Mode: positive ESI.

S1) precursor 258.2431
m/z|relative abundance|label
95.0869|0.017|
97.1049|0.026|
135.9720|0.020|
171.0779|0.022|
187.1145|0.021|
199.0594|0.020|
230.2483|0.406|C14H32NO+ loss of CO
240.2321|0.186|C15H30NO+ loss of H2O
241.2279|0.020|
258.2422|1.000|precursor
Result: Ion formula C15H32NO2+; adduct and structure open. Estimated probability 0.98. tR 4.2 min.

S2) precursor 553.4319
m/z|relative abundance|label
85.1013|0.200|C6H13+
89.0600|1.000|C4H9O2+
133.0865|0.924|C6H13O3+
177.1115|0.388|C8H17O4+
183.2098|0.123|C13H27+
221.1353|0.091|
271.2639|0.132|C17H35O2+
315.2875|0.113|C19H39O3+
371.2268|0.187|C16H35O9+
553.4297|0.075|precursor
Result: C29H61O9+; most likely C29H60O9 as [M+H]+. No structure assigned. Class: Organooxygen compounds. Estimated probability 0.96. tR 4.9 min.
Structure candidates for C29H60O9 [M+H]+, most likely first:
CCCCCCCCCCCCCOCCOCCOCCOCCOCCOCCOCCOCCO 36%
CC(C)CCCCCCCCCCOCCOCCOCCOCCOCCOCCOCCOCCO 5%
something else 59%

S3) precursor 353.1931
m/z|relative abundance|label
81.0707|0.048|C6H9+
95.0841|0.032|
109.1004|0.022|C8H13+
151.1474|0.078|C11H19+
233.1523|0.045|
291.1911|0.018|C16H28NaO3+ loss of CH2O3
293.1717|0.182|C15H26NaO4+ loss of C2H4O2
294.1783|0.036|
351.2115|0.142|
353.1930|1.000|precursor
Result: C17H30NaO6+; most likely C17H30O6 as [M+Na]+. No structure assigned. Estimated probability 0.97. tR 3.8 min.
Structure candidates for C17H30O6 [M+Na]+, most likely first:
(3,7-diacetyloxy-2,8-dimethylnonan-5-yl) acetate, CC(=O)OC(CC(OC(C)=O)C(C)C)CC(OC(C)=O)C(C)C 11%
2,2-bis(acetyloxymethyl)nonyl acetate, CCCCCCCC(COC(C)=O)(COC(C)=O)COC(C)=O 11%
something else 78%

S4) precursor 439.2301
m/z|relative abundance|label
93.0704|0.046|C7H9+
95.0844|0.030|C7H11+
107.0847|0.035|C8H11+
121.1013|0.056|C9H13+
135.1160|0.033|C10H15+
319.1864|0.029|C17H28NaO4+
379.2088|0.196|C19H32NaO6+ loss of C2H4O2
380.2148|0.057|
437.2511|0.122|
439.2304|1.000|precursor
Result: C21H36NaO8+; most likely C21H36O8 as [M+Na]+. No structure assigned. Class: Carboxylic acids and derivatives. Estimated probability 0.95. tR 3.8 min.

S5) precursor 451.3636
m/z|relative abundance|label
85.1016|0.124|C6H13+
89.0603|1.000|
99.1171|0.089|C7H15+
133.0854|0.707|
144.0770|0.077|
177.1119|0.256|
239.1476|0.076|C10H23O6+
257.2499|0.070|
283.1755|0.222|C12H27O7+
451.3594|0.078|precursor
Result: Ion formula C24H51O7+; adduct and structure open. Class: Organooxygen compounds. Estimated probability 1.00. tR 4.6 min.

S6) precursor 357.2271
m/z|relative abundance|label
79.0543|0.133|C6H7+
81.0697|0.194|C6H9+
93.0707|0.155|C7H9+
95.0855|0.267|C7H11+
107.0865|0.236|C8H11+
121.1004|0.449|C9H13+
135.1172|0.234|C10H15+
149.1317|0.138|C11H17+
177.1630|1.000|C13H21+
178.1668|0.136|
Result: C19H33O6+; most likely C19H32O6 as [M+H]+. No structure assigned. Estimated probability 0.96. tR 3.8 min.

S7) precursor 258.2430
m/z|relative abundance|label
90.0557|0.019|C3H8NO2+
212.2392|0.030|
230.2482|0.354|C14H32NO+ loss of CO
231.2488|0.028|
240.2311|0.144|C15H30NO+ loss of H2O
241.2358|0.023|
258.2437|1.000|precursor
Result: C15H32NO2+; most likely C15H31NO2 as [M+H]+. No structure assigned. Estimated probability 0.95. tR 4.2 min.

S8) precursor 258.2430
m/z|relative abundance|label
212.2404|0.020|
230.2477|0.373|C14H32NO+ loss of CO
231.2507|0.030|
240.2325|0.129|C15H30NO+ loss of H2O
258.2425|1.000|precursor
Result: C15H32NO2+; most likely C15H31NO2 as [M+H]+. No structure assigned. Estimated probability 0.94. tR 4.3 min.

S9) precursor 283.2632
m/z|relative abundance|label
83.0853|0.844|C6H11+
85.1020|0.414|C6H13+
97.1015|0.610|C7H13+
107.0867|0.477|
111.0804|0.448|C7H11O+
125.0961|0.716|C8H13O+
135.1164|0.670|C10H15+
153.1258|0.461|
247.2411|1.000|C18H31+ loss of 2 H2O
265.2521|0.908|C18H33O+ loss of H2O
Result: Ion formula C18H35O2+; adduct and structure open. Estimated probability 1.00. tR 4.9 min.

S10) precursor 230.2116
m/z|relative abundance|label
90.0558|0.012|C3H8NO2+
202.2175|0.255|C12H28NO+ loss of CO
203.2216|0.041|
212.2005|0.119|C13H26NO+ loss of H2O
213.2008|0.019|
230.2112|1.000|precursor
Result: C13H28NO2+; most likely C13H27NO2 as [M+H]+. No structure assigned. Estimated probability 0.98. tR 3.6 min.

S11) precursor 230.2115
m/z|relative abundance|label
81.0676|0.031|
90.0559|0.023|C3H8NO2+
102.8792|0.030|
115.9628|0.023|
176.1552|0.028|
184.2027|0.033|
202.2162|0.527|C12H28NO+ loss of CO
212.2000|0.141|C13H26NO+ loss of H2O
213.1989|0.023|
230.2110|1.000|precursor
Result: C13H28NO2+; most likely C13H27NO2 as [M+H]+. No structure assigned. Estimated probability 0.96. tR 3.6 min.

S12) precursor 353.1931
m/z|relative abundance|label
81.0688|0.012|C6H9+
95.0864|0.056|C7H11+
109.1015|0.023|C8H13+
151.1477|0.061|C11H19+
233.1515|0.024|C13H22NaO2+
291.1945|0.036|C16H28NaO3+ loss of CH2O3
293.1712|0.217|C15H26NaO4+ loss of C2H4O2
294.1774|0.016|
351.2116|0.141|
353.1930|1.000|precursor
Result: C17H30NaO6+; most likely C17H30O6 as [M+Na]+. No structure assigned. Estimated probability 0.99. tR 3.8 min.
Structure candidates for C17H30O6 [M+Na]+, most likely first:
(3,7-diacetyloxy-2,8-dimethylnonan-5-yl) acetate, CC(=O)OC(CC(OC(C)=O)C(C)C)CC(OC(C)=O)C(C)C 11%
2,2-bis(acetyloxymethyl)nonyl acetate, CCCCCCCC(COC(C)=O)(COC(C)=O)COC(C)=O 11%
something else 78%

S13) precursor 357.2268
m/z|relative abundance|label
79.0523|0.103|
81.0690|0.195|C6H9+
93.0719|0.168|
95.0857|0.473|C7H11+
107.0847|0.456|C8H11+
109.1016|0.174|C8H13+
121.1012|0.582|C9H13+
135.1169|0.288|C10H15+
149.1336|0.183|
177.1633|1.000|C13H21+
Result: C19H33O6+; most likely C19H32O6 as [M+H]+. No structure assigned. Estimated probability 0.95. tR 3.8 min.

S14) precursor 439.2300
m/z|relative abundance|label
95.0847|0.078|C7H11+
107.0852|0.055|C8H11+
121.0998|0.039|
135.1147|0.053|
177.1629|0.050|C13H21+
319.1896|0.071|
379.2068|0.225|C19H32NaO6+ loss of C2H4O2
380.2113|0.056|
437.2487|0.184|
439.2291|1.000|precursor
Result: C21H36NaO8+; most likely C21H36O8 as [M+Na]+. No structure assigned. Class: Carboxylic acids and derivatives. Estimated probability 0.95. tR 3.8 min.

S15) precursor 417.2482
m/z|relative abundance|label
81.0706|0.239|C6H9+
93.0689|0.325|C7H9+
95.0860|0.469|C7H11+
107.0853|0.349|C8H11+
119.0861|0.236|C9H11+
121.1004|0.443|C9H13+
135.1169|0.343|C10H15+
177.1639|1.000|C13H21+
178.1664|0.238|
237.1828|0.309|
Result: C21H37O8+; most likely C21H36O8 as [M+H]+. No structure assigned. Estimated probability 0.96. tR 3.8 min.

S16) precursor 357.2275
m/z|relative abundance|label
79.0533|0.128|C6H7+
81.0688|0.228|C6H9+
95.0855|0.347|C7H11+
107.0855|0.340|C8H11+
109.1007|0.142|C8H13+
121.1008|0.460|C9H13+
135.1163|0.250|C10H15+
149.1336|0.103|
177.1631|1.000|C13H21+
178.1677|0.141|
Result: C19H33O6+; most likely C19H32O6 as [M+H]+. No structure assigned. Estimated probability 0.96. tR 3.8 min.

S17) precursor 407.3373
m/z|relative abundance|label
85.1014|0.140|C6H13+
89.0595|1.000|
99.1163|0.087|C7H15+
113.1321|0.105|C8H17+
133.0856|0.844|
169.1965|0.074|
177.1113|0.222|
239.1495|0.413|C10H23O6+
240.1508|0.109|
407.3339|0.221|precursor
Result: Formula C22H46O6, ion [M+H]+. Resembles Laureth-5 (OCCOCCOCCOCCOCCOCCCCCCCCCCCC) but not peak for peak; possibly an isomer. Chain, branch and double-bond positions are not determined. Compound class: Organooxygen compounds. tR 4.7 min.

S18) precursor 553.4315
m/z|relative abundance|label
85.1012|0.122|C6H13+
89.0594|0.831|C4H9O2+
117.0908|0.102|C6H13O2+
133.0864|1.000|C6H13O3+
177.1115|0.466|C8H17O4+
183.2107|0.109|C13H27+
227.2334|0.086|
271.2614|0.166|C17H35O2+
551.3221|0.091|
553.4301|0.132|precursor
Result: C29H61O9+; most likely C29H60O9 as [M+H]+. No structure assigned. Class: Organooxygen compounds. Estimated probability 0.92. tR 4.9 min.
Structure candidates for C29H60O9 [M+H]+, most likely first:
CCCCCCCCCCCCCOCCOCCOCCOCCOCCOCCOCCOCCO 36%
CC(C)CCCCCCCCCCOCCOCCOCCOCCOCCOCCOCCOCCO 5%
something else 59%

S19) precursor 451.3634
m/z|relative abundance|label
85.1008|0.163|C6H13+
89.0597|1.000|
99.1170|0.074|C7H15+
113.1325|0.105|C8H17+
133.0855|0.655|
166.0923|0.063|
169.1936|0.109|
177.1122|0.192|
283.1768|0.135|C12H27O7+
451.3650|0.070|precursor
Result: Ion formula C24H51O7+; adduct and structure open. Class: Organooxygen compounds. Estimated probability 1.00. tR 4.7 min.

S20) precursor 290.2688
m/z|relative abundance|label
86.0594|0.078|C4H8NO+
88.0758|0.202|C4H10NO+
102.0548|0.160|C4H8NO2+
116.0716|0.236|C5H10NO2+
118.0849|0.112|
154.1570|0.078|
173.1886|0.072|
242.2473|0.555|C15H32NO+ loss of CH4O2
288.2547|0.467|
290.2685|1.000|precursor
Result: Ion formula C16H36NO3+; adduct and structure open. Estimated probability 0.93. tR 3.8 min.
Structure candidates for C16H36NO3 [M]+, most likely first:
dodecyl-hydroxy-bis(2-hydroxyethyl)azanium, CCCCCCCCCCCC[N+](O)(CCO)CCO 30%
something else 70%

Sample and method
Sample origin: Homo sapiens
MS platform: maXis
Preparation in this study: Fecal swabs extracted in 90% ethanol with sonication, dried and resuspended; reverse-phase C18 UHPLC with water/acetonitrile and 0.1% formic acid, Bruker Impact HD qTOF, data-dependent MS/MS.
Extract: 90% ethanol
Material: feces (swab extract)
Study: AMG 500 09202016
Tags: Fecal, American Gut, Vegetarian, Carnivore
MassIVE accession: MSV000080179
